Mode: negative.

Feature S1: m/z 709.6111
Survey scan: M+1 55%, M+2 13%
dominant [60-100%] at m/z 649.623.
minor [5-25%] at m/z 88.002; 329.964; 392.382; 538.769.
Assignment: Not annotated. tR 7.5 min. CE 30.

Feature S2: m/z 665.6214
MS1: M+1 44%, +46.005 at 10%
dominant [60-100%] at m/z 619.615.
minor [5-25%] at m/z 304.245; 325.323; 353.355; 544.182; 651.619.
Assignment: Composition C41H81N2O4-; not identified further. Class: Fatty Acyls. Estimated probability 0.99. tR 7.7 min. CE 30.
Fragment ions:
  619.615: C40H79N2O2- (CH2O2 lost)
  353.355: C22H45N2O-
  325.323: C20H41N2O-

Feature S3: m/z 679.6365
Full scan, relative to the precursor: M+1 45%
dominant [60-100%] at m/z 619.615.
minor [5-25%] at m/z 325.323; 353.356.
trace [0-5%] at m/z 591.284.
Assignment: Likely formula C40H80N2O2 ([M+CH3COO]-, ion C42H83N2O4-). Estimated probability 0.94. tR 7.7 min. CE 30.
Chance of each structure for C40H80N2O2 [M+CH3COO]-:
  CCCCCCCCCCCCCCCCCCCC(=O)NCCNC(=O)CCCCCCCCCCCCCCCCC (in silico) (0.12)
  N-[2-methyl-3-(octadecanoylamino)propyl]octadecanamide, CCCCCCCCCCCCCCCCCC(=O)NCC(C)CNC(=O)CCCCCCCCCCCCCCCCC (0.07)
  other (0.81)
Fragment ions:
  619.615: C40H79N2O2- (C2H4O2 lost)
  325.323: C20H41N2O-

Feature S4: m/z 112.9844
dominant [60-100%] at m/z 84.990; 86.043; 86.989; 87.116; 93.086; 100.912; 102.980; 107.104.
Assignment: No confident match or formula. tR 8.0 min. CE 30.

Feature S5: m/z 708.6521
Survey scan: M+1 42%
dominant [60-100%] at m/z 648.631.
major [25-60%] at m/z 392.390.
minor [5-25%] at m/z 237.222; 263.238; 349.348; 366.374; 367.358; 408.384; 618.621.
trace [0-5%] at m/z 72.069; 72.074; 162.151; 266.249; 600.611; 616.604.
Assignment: Cer 42:1;O2, C42H83NO3, [M+CH3COO]- (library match). Only the total of carbons and double bonds is known. (ceramide). tR 8.1 min. CE 30.
Fragment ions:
  648.631: C42H82NO3- (C2H4O2 lost)
  618.621: C41H80NO2- (C3H6O3 lost)
  616.604: C41H78NO2- (C3H8O3 lost)
  408.384: C26H50NO2-
  392.390: C26H50NO-
  367.358: C24H47O2-
  366.374: C24H48NO-
  349.348: C24H45O-
  266.249: C17H32NO-
  263.238: C18H31O-
  237.222: C16H29O-

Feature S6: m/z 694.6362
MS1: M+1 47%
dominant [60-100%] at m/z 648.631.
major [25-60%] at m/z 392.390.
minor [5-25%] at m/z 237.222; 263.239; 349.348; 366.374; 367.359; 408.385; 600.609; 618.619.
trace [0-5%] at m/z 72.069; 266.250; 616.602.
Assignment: Composition C43H84NO5-; not identified further. Class: Sphingolipids. Estimated probability 1.00. tR 8.1 min. CE 30.
Fragment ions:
  648.631: C42H82NO3- (CH2O2 lost)
  618.619: C41H80NO2- (C2H4O3 lost)
  616.602: C41H78NO2- (C2H6O3 lost)
  600.609: C41H78NO- (C2H6O4 lost)
  408.385: C26H50NO2-
  392.390: C26H50NO-
  366.374: C24H48NO-
  349.348: C24H45O-
  263.239: C18H31O-
  237.222: C16H29O-

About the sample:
Organism or sample type: Homo sapiens
Acquired on: Thermo Q Exactive HF hybrid Orbitrap
Preparation in this study: Cells extracted with methanol/MTBE; reversed-phase CSH C18 UHPLC with Q Exactive HF Orbitrap, positive and negative ESI; MS-DIAL processing.
Run details: material: iPSC-derived cardiomyocytes; treatment: fatty acid supplementation; genotype: HADHA mutant; mass range: lowmz; time: 6 days; method: reversed phase C18, negative mode
Data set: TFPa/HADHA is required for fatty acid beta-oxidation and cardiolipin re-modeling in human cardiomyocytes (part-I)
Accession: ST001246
